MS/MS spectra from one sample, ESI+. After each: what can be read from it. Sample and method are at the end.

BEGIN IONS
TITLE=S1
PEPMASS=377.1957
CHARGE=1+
299.1642 100 C19H23O3+
377.1961 86 precursor
345.1705 80 C20H25O5+
303.8977 58
271.1693 56 C18H23O2+
327.1590 54 C20H23O4+
285.1487 54 C18H21O3+
257.1174 52 C16H17O3+
359.1855 51 C21H27O5+
317.1755 50 C19H25O4+
253.1586 47 C18H21O+
239.1071 47
257.1538 46 C17H21O2+
211.1126 46 C15H15O+
271.1333 45 C17H19O3+
215.1069 45 C14H15O2+
299.1282 43 C18H19O4+
267.1389 43 C18H19O2+
157.1011 42 C12H13+
281.1536 42 C19H21O2+
222.9811 42
243.1380 41 C16H19O2+
93.0704 41 C7H9+
229.1227 41 C15H17O2+
183.1161 41
211.1481 40 C16H19+
225.1272 40 C16H17O+
331.1910 40 C20H27O4+
END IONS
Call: Composition C21H29O6+; not identified further. May be an in-source fragment. It comes off at 8.9 min.

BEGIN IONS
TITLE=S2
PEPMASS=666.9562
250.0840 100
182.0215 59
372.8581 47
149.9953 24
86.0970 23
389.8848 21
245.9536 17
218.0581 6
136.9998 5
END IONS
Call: No annotation. It comes off at 8.9 min.

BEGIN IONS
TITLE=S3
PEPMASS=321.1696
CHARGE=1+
229.1224 100 C15H17O2+
321.1703 92 precursor
261.1488 87 C16H21O3+
243.1378 85 C16H19O2+
201.1271 85 C14H17O+
289.1441 85 C17H21O4+
187.1118 77 C13H15O+
173.0961 72 C12H13O+
159.1171 67 C12H15+
303.1596 67 C18H23O4+
201.0908 63 C13H13O2+
145.1014 60 C11H13+
229.0862 58
173.1325 56 C13H17+
215.1064 56
159.0806 51 C11H11O+
119.0857 50 C9H11+
157.1014 48 C12H13+
107.0859 47 C8H11+
261.1117 47
247.1332 47 C15H19O3+
215.1427 45
105.0703 45 C8H9+
243.1017 43 C15H15O3+
271.1335 43 C17H19O3+
233.1170 43 C14H17O3+
289.1080 43
275.1645 40 C17H23O3+
END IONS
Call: Composition C18H25O5+; not identified further. It comes off at 9.0 min.

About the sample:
Source given for the study: environmental samples
MS platform: Q Exactive
Study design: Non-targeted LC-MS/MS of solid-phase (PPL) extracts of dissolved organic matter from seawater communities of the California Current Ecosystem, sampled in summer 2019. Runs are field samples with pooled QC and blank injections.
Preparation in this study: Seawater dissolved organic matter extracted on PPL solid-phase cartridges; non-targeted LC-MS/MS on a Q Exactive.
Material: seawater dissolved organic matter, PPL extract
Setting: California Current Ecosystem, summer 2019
Extract: PPL solid-phase extraction
Title: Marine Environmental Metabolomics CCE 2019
